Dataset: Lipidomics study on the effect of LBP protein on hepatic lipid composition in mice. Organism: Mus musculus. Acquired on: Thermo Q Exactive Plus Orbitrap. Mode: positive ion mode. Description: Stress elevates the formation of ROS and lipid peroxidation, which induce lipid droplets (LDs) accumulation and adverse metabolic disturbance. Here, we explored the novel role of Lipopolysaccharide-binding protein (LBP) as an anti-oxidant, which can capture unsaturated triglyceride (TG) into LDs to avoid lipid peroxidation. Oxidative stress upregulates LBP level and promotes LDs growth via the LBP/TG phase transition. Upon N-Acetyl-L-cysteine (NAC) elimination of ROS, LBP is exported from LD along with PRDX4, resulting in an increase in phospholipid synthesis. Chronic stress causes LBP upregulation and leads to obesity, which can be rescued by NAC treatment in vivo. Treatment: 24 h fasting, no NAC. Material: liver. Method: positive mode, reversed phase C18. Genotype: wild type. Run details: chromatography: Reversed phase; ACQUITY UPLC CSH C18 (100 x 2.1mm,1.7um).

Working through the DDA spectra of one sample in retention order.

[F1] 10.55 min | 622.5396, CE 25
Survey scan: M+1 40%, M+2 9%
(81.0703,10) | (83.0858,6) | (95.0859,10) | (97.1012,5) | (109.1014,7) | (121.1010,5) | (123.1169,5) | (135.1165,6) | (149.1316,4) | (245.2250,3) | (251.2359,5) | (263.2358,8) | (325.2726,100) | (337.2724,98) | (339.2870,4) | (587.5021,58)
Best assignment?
Lipid: DG 17:1_18:2 (C38H68O5, [M+NH4]+).

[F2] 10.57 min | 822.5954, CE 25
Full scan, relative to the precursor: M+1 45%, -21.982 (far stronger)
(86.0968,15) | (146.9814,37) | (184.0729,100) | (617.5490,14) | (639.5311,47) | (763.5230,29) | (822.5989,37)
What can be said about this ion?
Composition C45H86NNaO8P+; not identified further. Likely class: Glycerophospholipids. This ion alone may not settle the call.

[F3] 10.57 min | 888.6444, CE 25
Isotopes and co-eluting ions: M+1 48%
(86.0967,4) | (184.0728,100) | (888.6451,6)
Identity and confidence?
Lipid PC 44:7 (C52H90NO8P, [M+H]+); chains and positions are not fixed.

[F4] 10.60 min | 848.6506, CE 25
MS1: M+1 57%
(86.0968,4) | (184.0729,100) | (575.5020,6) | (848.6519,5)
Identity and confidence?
Level 3: PC O-42:6 | C50H90NO7P | [M+H]+.

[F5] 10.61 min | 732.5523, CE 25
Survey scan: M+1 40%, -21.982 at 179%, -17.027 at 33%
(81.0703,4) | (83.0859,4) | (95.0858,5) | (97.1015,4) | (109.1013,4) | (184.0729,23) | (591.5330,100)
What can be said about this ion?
Composition C40H79NO8P+; not identified further. Likely class: Glycerophospholipids.

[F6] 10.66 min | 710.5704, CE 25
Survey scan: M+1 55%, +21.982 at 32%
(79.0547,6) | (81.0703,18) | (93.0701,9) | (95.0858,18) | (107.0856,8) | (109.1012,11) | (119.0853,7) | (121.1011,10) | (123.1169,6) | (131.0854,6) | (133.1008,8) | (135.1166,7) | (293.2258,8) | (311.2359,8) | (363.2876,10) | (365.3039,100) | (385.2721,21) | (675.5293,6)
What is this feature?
Ion C45H76NO5+, likely [M+NH4]+ of C45H72O5; structure open. Likely class: Glycerolipids.

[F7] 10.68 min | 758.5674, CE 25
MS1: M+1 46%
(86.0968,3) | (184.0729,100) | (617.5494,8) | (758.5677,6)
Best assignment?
Composition C42H81NO8P+; not identified further. Likely class: Glycerophospholipids.

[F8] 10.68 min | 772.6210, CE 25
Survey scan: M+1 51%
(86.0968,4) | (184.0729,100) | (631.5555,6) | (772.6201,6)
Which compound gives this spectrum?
Lipid PC O-36:2 (C44H86NO7P, [M+H]+); chains and positions are not fixed.

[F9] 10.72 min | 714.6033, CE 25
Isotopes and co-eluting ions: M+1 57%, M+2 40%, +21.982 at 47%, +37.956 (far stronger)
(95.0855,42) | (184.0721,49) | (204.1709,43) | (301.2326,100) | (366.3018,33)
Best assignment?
Unknown.

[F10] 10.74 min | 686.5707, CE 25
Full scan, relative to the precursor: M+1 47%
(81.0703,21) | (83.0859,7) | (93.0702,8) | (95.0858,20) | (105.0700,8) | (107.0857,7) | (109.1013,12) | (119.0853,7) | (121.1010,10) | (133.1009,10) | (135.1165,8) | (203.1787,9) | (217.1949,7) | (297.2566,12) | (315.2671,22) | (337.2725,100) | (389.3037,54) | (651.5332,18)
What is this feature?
Fragments are those of a diacylglycerol. Mass fits DG 18:2_22:4, C43H72O5, as [M+NH4]+.

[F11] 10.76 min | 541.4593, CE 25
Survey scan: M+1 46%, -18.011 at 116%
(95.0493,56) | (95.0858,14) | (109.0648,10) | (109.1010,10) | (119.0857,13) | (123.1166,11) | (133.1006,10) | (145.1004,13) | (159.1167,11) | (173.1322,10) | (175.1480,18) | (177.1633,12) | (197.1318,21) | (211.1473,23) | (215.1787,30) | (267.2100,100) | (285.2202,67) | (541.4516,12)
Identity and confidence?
Composition C36H61O3+; not identified further.
Chance of each structure for C36H60O3 [M+H]+: CCCCCCCCCCCCCCCC(=O)OCC=C(C)C=CC=C(C)C=CC12OC1(C)CCCC2(C)C 0.10 | other 0.90

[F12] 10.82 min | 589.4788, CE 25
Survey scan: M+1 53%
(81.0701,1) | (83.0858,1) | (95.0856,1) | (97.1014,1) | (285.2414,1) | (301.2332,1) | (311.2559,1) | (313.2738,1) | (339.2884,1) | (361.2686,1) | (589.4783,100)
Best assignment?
Tentative composition C35H66NaO5+.
